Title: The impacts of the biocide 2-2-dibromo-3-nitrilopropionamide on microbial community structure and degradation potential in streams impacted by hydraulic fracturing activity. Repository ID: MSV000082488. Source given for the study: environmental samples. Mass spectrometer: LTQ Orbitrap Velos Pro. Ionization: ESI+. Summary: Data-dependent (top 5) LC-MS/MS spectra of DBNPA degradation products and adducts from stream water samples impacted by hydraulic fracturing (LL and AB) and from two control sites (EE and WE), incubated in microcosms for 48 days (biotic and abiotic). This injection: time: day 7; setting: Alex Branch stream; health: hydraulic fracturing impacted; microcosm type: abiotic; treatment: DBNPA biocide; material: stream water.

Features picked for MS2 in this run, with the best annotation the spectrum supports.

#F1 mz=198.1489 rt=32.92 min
85.0648 : 7.2 C5H9O+ (loss of C6H11NO)
88.1120 : 8.8 C5H14N+ (loss of C6H6O2)
110.0600 : 2.6
116.1071 : 3.1
120.0237 : 7.0
152.1434 : 24.3 C10H18N+ (loss of CH2O2)
153.1021 : 1.7
153.9112 : 2.1
154.1588 : 1.1
169.9301 : 10.1
170.1540 : 100.0 C10H20NO+ (loss of CO)
170.9140 : 2.1
171.9219 : 2.2
180.1383 : 39.5 C11H18NO+ (loss of H2O)
181.9174 : 2.7
185.9012 : 2.7
193.9299 : 2.9
195.9458 : 4.0
198.1489 : 4.7 precursor
Interpretation: Ion formula C11H20NO2+; adduct and structure open. Confidence 0.99.

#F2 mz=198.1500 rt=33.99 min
81.0698 : 1.4
85.0647 : 7.5 C5H9O+ (loss of C6H11NO)
88.1120 : 9.4 C5H14N+ (loss of C6H6O2)
110.0601 : 2.8
116.1071 : 2.3
120.0236 : 2.8
152.1434 : 21.9 C10H18N+ (loss of CH2O2)
153.9113 : 1.0
154.1595 : 1.1
169.9300 : 10.0
170.1540 : 100.0 C10H20NO+ (loss of CO)
170.9143 : 1.7
171.9221 : 1.4
180.1384 : 39.8 C11H18NO+ (loss of H2O)
181.9174 : 1.7
193.9299 : 2.5
195.9456 : 4.0
198.1490 : 5.7 precursor
Interpretation: Ion formula C11H20NO2+; adduct and structure open. Confidence 0.99.

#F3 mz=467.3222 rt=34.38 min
209.1650 : 1.1
210.1490 : 3.1
224.1283 : 1.3
227.1756 : 1.6
244.2021 : 2.6
323.2329 : 1.1
336.2282 : 6.3 C18H30N3O3+ (loss of C6H13NO2)
337.2122 : 17.3 C18H29N2O4+ (loss of C6H14N2O)
340.2596 : 2.0
354.2389 : 20.6 C18H32N3O4+ (loss of C6H11NO)
355.2231 : 1.6
370.2343 : 2.4
431.3018 : 3.2
449.3122 : 100.0 C24H41N4O4+ (loss of H2O)
450.2965 : 7.9 C24H40N3O5+ (loss of NH3)
467.3228 : 2.2 precursor
Interpretation: Ion formula C24H43N4O5+; adduct and structure open. Confidence 0.99.

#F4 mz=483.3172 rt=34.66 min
210.1489 : 1.3
225.1598 : 2.1
227.1754 : 1.7
242.1386 : 1.6
336.2281 : 5.4 C18H30N3O3+ (loss of C6H13NO3)
337.2122 : 19.7 C18H29N2O4+ (loss of C6H14N2O2)
339.2281 : 3.2
354.2387 : 100.0 C18H32N3O4+ (loss of C6H11NO2)
355.2229 : 2.1
356.2544 : 3.3
447.2949 : 1.5
448.2805 : 3.1
465.3051 : 9.7 C24H41N4O5+ (loss of H2O)
465.3309 : 2.3
466.2911 : 12.2 C24H40N3O6+ (loss of NH3)
Interpretation: Likely formula C24H42N4O6 ([M+H]+, ion C24H43N4O6+). Likely class: Carboxylic acids and derivatives. Confidence 0.93.

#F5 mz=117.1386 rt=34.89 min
52.9962 : 5.8
54.0781 : 7.4
65.0627 : 8.0
79.9072 : 5.7
80.8908 : 7.1
86.9692 : 6.3
95.9620 : 6.5
96.1220 : 7.0
99.0264 : 8.4
99.1009 : 8.3
100.1121 : 100.0 C6H14N+ (loss of NH3)
103.1259 : 9.7
104.0763 : 6.3
110.0819 : 6.4
Interpretation: Likely formula C6H16N2 ([M+H]+, ion C6H17N2+). Likely class: Organonitrogen compounds. Confidence 0.96.
Possible structures for C6H16N2 [M+H]+ (probability): 1,6-Hexanediamine, NCCCCCCN: 0.44 | 2-ethylbutane-1,3-diamine, CCC(CN)C(C)N: 0.06 | N',N'-diethylethane-1,2-diamine, CCN(CC)CCN: 0.05 | other: 0.45

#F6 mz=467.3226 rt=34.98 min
209.1650 : 2.0
210.1489 : 5.4 C12H20NO2+
224.1284 : 1.7
227.1757 : 2.5
241.1548 : 2.0
244.2020 : 2.9
322.2487 : 1.1
323.2333 : 1.2
336.2281 : 10.2 C18H30N3O3+ (loss of C6H13NO2)
337.2122 : 27.7 C18H29N2O4+ (loss of C6H14N2O)
338.2156 : 2.5
340.2595 : 3.6
354.2388 : 31.5 C18H32N3O4+ (loss of C6H11NO)
355.2229 : 2.4
370.2343 : 1.1
431.3017 : 2.6
449.3123 : 100.0 C24H41N4O4+ (loss of H2O)
450.2964 : 11.1 C24H40N3O5+ (loss of NH3)
467.3240 : 1.1 precursor
Interpretation: Ion formula C24H43N4O5+; adduct and structure open. Confidence 0.99.

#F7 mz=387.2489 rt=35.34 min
227.1755 : 2.2
228.1595 : 1.5
242.1750 : 1.3
255.1703 : 2.9
259.2016 : 1.2
337.2122 : 23.9 C18H29N2O4+ (loss of CH6O2)
351.0692 : 2.8
355.2228 : 29.0 C18H31N2O5+ (loss of CH4O)
368.2545 : 4.8
369.0800 : 21.8
369.2382 : 100.0 C19H33N2O5+ (loss of H2O)
Interpretation: Likely formula C19H34N2O6 ([M+H]+, ion C19H35N2O6+). Confidence 0.98.
Possible structures for C19H34N2O6 [M+H]+ (probability): COC(=O)CCCCC(=O)NCCCCCCNC(=O)CCCCC(=O)O (in silico): 0.14 | other: 0.86

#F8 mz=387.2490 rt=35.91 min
210.1490 : 1.0
227.1755 : 2.7
228.1594 : 1.9
242.1751 : 1.8
255.1704 : 4.0 C13H23N2O3+ (loss of C6H12O3)
259.2017 : 1.4
337.2122 : 29.0 C18H29N2O4+ (loss of CH6O2)
351.0693 : 2.4
355.2229 : 30.5 C18H31N2O5+ (loss of CH4O)
368.2177 : 1.1
368.2548 : 1.5
369.0802 : 15.6
369.2382 : 100.0 C19H33N2O5+ (loss of H2O)
Interpretation: Likely formula C19H34N2O6 ([M+H]+, ion C19H35N2O6+). Confidence 0.99.
Possible structures for C19H34N2O6 [M+H]+ (probability): COC(=O)CCCCC(=O)NCCCCCCNC(=O)CCCCC(=O)O (in silico): 0.14 | other: 0.86

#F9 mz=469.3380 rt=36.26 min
209.1649 : 3.4
226.1438 : 4.3 C12H20NO3+
227.1755 : 1.8
243.1704 : 3.4
307.2016 : 1.3
325.2121 : 1.4
337.2122 : 3.6
353.2071 : 6.9 C18H29N2O5+ (loss of C6H16N2)
353.2910 : 2.3
354.2388 : 12.5 C18H32N3O4+ (loss of C6H13NO)
423.3332 : 4.4 C23H43N4O3+ (loss of CH2O2)
433.3175 : 7.8 C24H41N4O3+ (loss of 2 H2O)
441.3437 : 1.2
451.3277 : 100.0 C24H43N4O4+ (loss of H2O)
452.3118 : 3.3
469.3385 : 22.2 precursor
Interpretation: Likely formula C24H44N4O5 ([M+H]+, ion C24H45N4O5+). Confidence 0.97.
Possible structures for C24H44N4O5 [M+H]+ (probability): O=C1CCCCC(=O)NCCCCCCNC(=O)CC(O)CCC(=O)NCCCCCCN1 (in silico): 0.11 | other: 0.89

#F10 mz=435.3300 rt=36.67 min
182.1539 : 3.0
209.1649 : 29.2 C12H21N2O+
210.1489 : 18.8 C12H20NO2+
226.1913 : 45.8 C12H24N3O+
228.1593 : 5.5 C12H22NO3+
308.2696 : 1.9
309.2536 : 3.7
318.2175 : 1.1
326.2803 : 1.8
334.7278 : 1.7
335.2441 : 7.7 C18H31N4O2+ (loss of C6H12O)
336.2279 : 100.0 C18H30N3O3+ (loss of C6H13N)
417.3223 : 37.7 C24H41N4O2+ (loss of H2O)
435.3329 : 55.7 precursor
Interpretation: Ion formula C24H43N4O3+; adduct and structure open. May be an in-source fragment. Confidence 0.95.

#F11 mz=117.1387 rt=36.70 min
59.9605 : 6.2
60.0564 : 6.2
62.9172 : 5.8
66.0009 : 6.3
67.0830 : 5.3
75.0281 : 6.5
80.9055 : 6.2
100.1120 : 100.0 C6H14N+ (loss of NH3)
Interpretation: Likely formula C6H16N2 ([M+H]+, ion C6H17N2+). Likely class: Organonitrogen compounds. Confidence 0.99.
Possible structures for C6H16N2 [M+H]+ (probability): 1,6-Hexanediamine, NCCCCCCN: 0.47 | 2-propan-2-ylpropane-1,3-diamine, CC(C)C(CN)CN: 0.07 | N',N'-diethylethane-1,2-diamine, CCN(CC)CCN: 0.06 | other: 0.40

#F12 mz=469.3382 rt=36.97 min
209.1650 : 1.5
210.1490 : 1.1
226.1438 : 3.5
227.1756 : 1.4
243.1705 : 2.6
244.2020 : 2.1
336.2279 : 2.5
337.2122 : 13.7 C18H29N2O4+ (loss of C6H16N2O)
338.2157 : 2.1
342.2751 : 2.1
353.2071 : 3.5
354.2388 : 55.8 C18H32N3O4+ (loss of C6H13NO)
356.2260 : 1.1
433.3175 : 4.6 C24H41N4O3+ (loss of 2 H2O)
434.3012 : 2.0
451.3279 : 100.0 C24H43N4O4+ (loss of H2O)
452.3120 : 14.1 C24H42N3O5+ (loss of NH3)
469.3385 : 5.6 precursor
Interpretation: Likely formula C24H44N4O5 ([M+H]+, ion C24H45N4O5+). Confidence 0.98.

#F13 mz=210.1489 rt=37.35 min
82.0651 : 2.2
97.0648 : 2.2
100.0757 : 9.7 C5H10NO+ (loss of C7H10O)
100.1121 : 14.9 C6H14N+ (loss of C6H6O2)
110.0600 : 2.6
111.0441 : 27.9 C6H7O2+ (loss of C6H13N)
112.0757 : 9.9 C6H10NO+ (loss of C6H10O)
126.0914 : 8.2 C7H12NO+ (loss of C5H8O)
127.0866 : 3.4
128.0706 : 68.0 C6H10NO2+ (loss of C6H10)
139.0867 : 3.8
140.0707 : 28.9 C7H10NO2+ (loss of C5H10)
142.0864 : 2.2
147.1169 : 4.5 C11H15+ (loss of CH5NO2)
149.1325 : 1.6
164.1434 : 8.5 C11H18N+ (loss of CH2O2)
166.1591 : 4.1 C11H20N+ (loss of CO2)
175.1118 : 3.4
182.1540 : 100.0 C11H20NO+ (loss of CO)
192.1384 : 32.6 C12H18NO+ (loss of H2O)
193.1221 : 1.6
210.1490 : 33.1 precursor
Interpretation: Ion formula C12H20NO2+; adduct and structure open. Confidence 0.99.

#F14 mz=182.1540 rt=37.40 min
54.9900 : 1.2
61.0636 : 1.1
69.0697 : 1.3
70.0652 : 1.8
83.0854 : 8.4 C6H11+ (loss of C5H9NO)
84.0807 : 2.8 C5H10N+ (loss of C6H10O)
98.0964 : 16.1 C6H12N+ (loss of C5H8O)
100.0757 : 27.7 C5H10NO+ (loss of C6H10)
100.1121 : 37.1 C6H14N+ (loss of C5H6O)
106.0367 : 1.8
112.0757 : 17.8 C6H10NO+ (loss of C5H10)
119.1140 : 1.1
119.9507 : 1.2
120.0237 : 5.6
124.1600 : 1.1
126.0914 : 48.8 C7H12NO+ (loss of C4H8)
139.1133 : 1.2
140.9527 : 2.6
153.1276 : 6.7 C10H17O+ (loss of CH3N)
158.9633 : 2.0
170.9143 : 2.8
182.1540 : 100.0 precursor
Interpretation: Likely formula C11H19NO ([M+H]+, ion C11H20NO+). Confidence 0.91.

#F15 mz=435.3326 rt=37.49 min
182.1540 : 3.1
209.1649 : 30.2 C12H21N2O+
210.1489 : 20.3 C12H20NO2+
226.1914 : 48.7 C12H24N3O+
227.1755 : 1.2
228.1594 : 6.5 C12H22NO3+
308.2697 : 2.1
309.2537 : 3.9
318.2178 : 1.2
326.2804 : 1.6
334.7277 : 1.3
335.2443 : 8.2 C18H31N4O2+ (loss of C6H12O)
336.2280 : 100.0 C18H30N3O3+ (loss of C6H13N)
417.3224 : 37.1 C24H41N4O2+ (loss of H2O)
435.3330 : 54.8 precursor
Interpretation: Ion formula C24H43N4O3+; adduct and structure open. Another ion of the same compound would help confirm this. Confidence 0.91.

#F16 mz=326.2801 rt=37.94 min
100.1120 : 5.0 C6H14N+
111.0441 : 0.8
117.1386 : 0.9
128.0706 : 0.9
139.0866 : 1.0
147.1169 : 1.1
182.1540 : 5.5 C11H20NO+ (loss of C7H16N2O)
182.1904 : 2.3
192.1384 : 1.4
199.2170 : 4.2 C12H27N2+ (loss of C6H9NO2)
209.1649 : 58.8 C12H21N2O+ (loss of C6H15NO)
210.1489 : 50.0 C12H20NO2+ (loss of C6H16N2)
226.1913 : 1.4
227.1755 : 25.4 C12H23N2O2+ (loss of C6H13N)
308.1608 : 4.7
308.2697 : 58.3 C18H34N3O+ (loss of H2O)
309.2536 : 2.5 C18H33N2O2+ (loss of NH3)
326.2802 : 100.0 precursor
Interpretation: Ion formula C18H36N3O2+; adduct and structure open. Confidence 0.99.
Possible structures for C18H35N3O2 [M+H]+ (probability): O=C1CCCCC(=O)NCCCCCCNCCCCCCN1 (in silico): 0.14 | other: 0.86

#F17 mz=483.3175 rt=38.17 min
210.1490 : 2.8
226.1439 : 3.6
241.1546 : 3.2
244.2019 : 2.8
335.1966 : 3.8
337.2121 : 9.7 C18H29N2O4+ (loss of C6H14N2O2)
351.1910 : 2.9
352.2239 : 3.1
353.2071 : 9.5 C18H29N2O5+ (loss of C6H14N2O)
354.2387 : 15.1 C18H32N3O4+ (loss of C6H11NO2)
356.2545 : 3.4
368.2182 : 3.0
370.2338 : 6.9 C18H32N3O5+ (loss of C6H11NO)
382.2335 : 3.5
386.2288 : 6.4 C18H32N3O6+ (loss of C6H11N)
421.3173 : 3.8
429.2859 : 4.4 C24H37N4O3+ (loss of 3 H2O)
438.2965 : 4.4 C23H40N3O5+ (loss of CH3NO)
447.2967 : 26.8 C24H39N4O4+ (loss of 2 H2O)
448.2807 : 2.6
465.3074 : 100.0 C24H41N4O5+ (loss of H2O)
466.2911 : 20.8 C24H40N3O6+ (loss of NH3)
Interpretation: Likely formula C24H42N4O6 ([M+H]+, ion C24H43N4O6+). Confidence 0.93.

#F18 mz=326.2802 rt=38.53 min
100.1121 : 5.6 C6H14N+
120.0237 : 2.2
128.0709 : 1.6
147.1168 : 1.8
182.1540 : 8.7 C11H20NO+ (loss of C7H16N2O)
182.1902 : 3.1
192.1383 : 2.8
199.2168 : 5.6 C12H27N2+ (loss of C6H9NO2)
209.1649 : 92.5 C12H21N2O+ (loss of C6H15NO)
210.1490 : 82.1 C12H20NO2+ (loss of C6H16N2)
226.1914 : 2.1
227.1755 : 43.8 C12H23N2O2+ (loss of C6H13N)
233.0363 : 1.6
308.1605 : 22.8
308.1861 : 9.8
308.2036 : 1.6
308.2329 : 1.8
308.2697 : 100.0 C18H34N3O+ (loss of H2O)
309.1794 : 4.3
309.2172 : 18.0
309.2534 : 4.7 C18H33N2O2+ (loss of NH3)
326.2803 : 99.7 precursor
Interpretation: Ion formula C18H36N3O2+; adduct and structure open. Confidence 0.99.
Possible structures for C18H35N3O2 [M+H]+ (probability): O=C1CCCCC(=O)NCCCCCCNCCCCCCN1 (in silico): 0.14 | other: 0.86

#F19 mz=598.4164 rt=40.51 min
210.1495 : 7.3 C12H20NO2+
244.2027 : 8.3 C12H26N3O2+
336.2292 : 9.9 C18H30N3O3+
337.2131 : 33.5 C18H29N2O4+
338.2166 : 5.0
354.2399 : 21.6 C18H32N3O4+
355.2242 : 14.8 C18H31N2O5+
435.3345 : 3.6
436.3183 : 5.3
453.3449 : 16.3
454.3278 : 5.3 C24H44N3O5+ (loss of C6H12N2O2)
454.3472 : 4.0
471.3553 : 19.1
472.3587 : 4.7
562.3983 : 13.6 C30H52N5O5+ (loss of 2 H2O)
563.3815 : 31.6 C30H51N4O6+ (loss of H2O + NH3)
564.3855 : 10.2
580.4088 : 100.0 C30H54N5O6+ (loss of H2O)
581.3855 : 32.0
581.4210 : 24.4
582.3945 : 18.4
598.4186 : 64.4 precursor
Interpretation: Likely formula C30H55N5O7 ([M+H]+, ion C30H56N5O7+). Likely class: Fatty Acyls. Confidence 0.98.

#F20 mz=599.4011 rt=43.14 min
210.1490 : 3.5
245.1861 : 1.8
336.2284 : 1.8
337.2124 : 19.1 C18H29N2O4+
354.2389 : 1.3
355.2230 : 16.2 C18H31N2O5+
435.3333 : 1.6
436.3174 : 2.5
453.3440 : 8.5 C24H45N4O4+ (loss of C6H10O4)
454.3277 : 4.8 C24H44N3O5+ (loss of C6H11NO3)
471.3541 : 2.5
563.3809 : 30.7 C30H51N4O6+ (loss of 2 H2O)
581.3911 : 100.0 C30H53N4O7+ (loss of H2O)
599.4012 : 8.6 precursor
Interpretation: Likely formula C30H54N4O8 ([M+H]+, ion C30H55N4O8+). Confidence 0.98.
Possible structures for C30H54N4O8 [M+H]+ (probability): O=C(O)CCCCC(=O)NCCCCCCNC(=O)CCCCC(=O)NCCCCCCNC(=O)CCCCC(=O)O (in silico): 0.13 | O=C(O)CCCCCNC(=O)CCCCCNC(=O)CCCCCNC(=O)CCCCCNC(=O)CCCCC(=O)O: 0.05 | O=C(O)CCCCCNC(=O)CCCCCNC(=O)CCCCC(=O)NCCCCCC(=O)NCCCCCC(=O)O: 0.03 | other: 0.79

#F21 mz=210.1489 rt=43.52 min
82.0651 : 2.4
97.0648 : 2.0
100.0757 : 9.2 C5H10NO+ (loss of C7H10O)
100.1121 : 11.3 C6H14N+ (loss of C6H6O2)
110.0600 : 2.2
111.0441 : 30.5 C6H7O2+ (loss of C6H13N)
112.0757 : 9.5 C6H10NO+ (loss of C6H10O)
124.0757 : 1.8
126.0914 : 7.9 C7H12NO+ (loss of C5H8O)
128.0706 : 65.1 C6H10NO2+ (loss of C6H10)
140.0706 : 27.3 C7H10NO2+ (loss of C5H10)
142.0863 : 2.3
147.1169 : 8.0 C11H15+ (loss of CH5NO2)
149.1326 : 3.2
164.1434 : 8.0 C11H18N+ (loss of CH2O2)
166.1591 : 4.5 C11H20N+ (loss of CO2)
174.1276 : 1.9
175.1118 : 5.1 C12H15O+ (loss of H2O + NH3)
182.1539 : 97.4 C11H20NO+ (loss of CO)
192.1384 : 36.6 C12H18NO+ (loss of H2O)
193.1223 : 2.7
210.1489 : 100.0 precursor
Interpretation: Ion formula C12H20NO2+; adduct and structure open. Confidence 0.99.

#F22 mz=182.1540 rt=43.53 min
70.0652 : 0.7
83.0491 : 0.8
83.0855 : 4.0 C6H11+ (loss of C5H9NO)
84.0808 : 1.2 C5H10N+ (loss of C6H10O)
98.0964 : 6.8 C6H12N+ (loss of C5H8O)
100.0757 : 15.2 C5H10NO+ (loss of C6H10)
100.1121 : 19.1 C6H14N+ (loss of C5H6O)
112.0757 : 8.7 C6H10NO+ (loss of C5H10)
120.0237 : 1.0
126.0914 : 26.0 C7H12NO+ (loss of C4H8)
140.9528 : 0.6
153.1275 : 2.9 C10H17O+ (loss of CH3N)
182.1540 : 100.0 precursor
Interpretation: Likely formula C11H19NO ([M+H]+, ion C11H20NO+). Confidence 0.91.

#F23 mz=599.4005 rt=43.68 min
210.1503 : 7.8 C12H20NO2+
227.1769 : 1.4
228.1609 : 1.8
245.1876 : 3.7
336.2304 : 4.0
337.2143 : 36.4 C18H29N2O4+
338.2179 : 3.2
354.2413 : 1.8
355.2251 : 28.4 C18H31N2O5+
356.2285 : 3.5
358.2723 : 3.0
435.3361 : 3.1
436.3200 : 5.8
453.3468 : 13.0 C29H45N2O2+ (loss of CH10N2O6)
454.3301 : 7.3
468.3098 : 4.7
471.3572 : 3.8
563.3845 : 44.3
564.3879 : 8.2
581.3948 : 100.0 C30H53N4O7+ (loss of H2O)
582.3981 : 23.9
599.4049 : 67.2 precursor
Interpretation: Likely formula C30H54N4O8 ([M+H]+, ion C30H55N4O8+). Confidence 0.98.
Possible structures for C30H54N4O8 [M+H]+ (probability): O=C(O)CCCCC(=O)NCCCCCCNC(=O)CCCCC(=O)NCCCCCCNC(=O)CCCCC(=O)O (in silico): 0.13 | O=C(O)CCCCCNC(=O)CCCCCNC(=O)CCCCCNC(=O)CCCCCNC(=O)CCCCC(=O)O: 0.05 | O=C(O)CCCCCNC(=O)CCCCCNC(=O)CCCCC(=O)NCCCCCC(=O)NCCCCCC(=O)O: 0.03 | other: 0.79

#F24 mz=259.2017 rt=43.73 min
100.1121 : 16.6 C6H14N+ (loss of C7H13NO3)
114.0914 : 2.0
117.1386 : 4.5 C6H17N2+ (loss of C7H10O3)
120.0236 : 1.1
128.0707 : 1.0
209.1649 : 100.0 C12H21N2O+ (loss of CH6O2)
210.1489 : 14.4 C12H20NO2+ (loss of CH7NO)
227.1755 : 55.0 C12H23N2O2+ (loss of CH4O)
241.1548 : 2.8
242.1388 : 11.2
242.1752 : 4.3 C13H24NO3+ (loss of NH3)
259.2016 : 4.9 precursor
Interpretation: Likely formula C13H26N2O3 ([M+H]+, ion C13H27N2O3+). Likely class: Fatty Acyls. Confidence 0.95.
Possible structures for C13H26N2O3 [M+H]+ (probability): methyl 6-(6-aminohexylamino)-6-oxohexanoate, COC(=O)CCCCC(=O)NCCCCCCN: 0.47 | 7-(6-aminohexylamino)-7-oxoheptanoic acid, NCCCCCCNC(=O)CCCCCC(=O)O: 0.09 | other: 0.44

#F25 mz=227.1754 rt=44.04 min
100.1121 : 14.0 C6H14N+ (loss of C6H9NO2)
110.0601 : 1.4
117.1387 : 3.9
139.0866 : 1.4
172.1570 : 1.2
204.1728 : 1.6
205.1806 : 1.7
209.1648 : 100.0 C12H21N2O+ (loss of H2O)
210.1489 : 3.4
210.1682 : 1.1
213.1779 : 28.7
218.1701 : 7.9
227.1754 : 1.8 precursor
Interpretation: Ion formula C12H23N2O2+; adduct and structure open. Confidence 0.99.
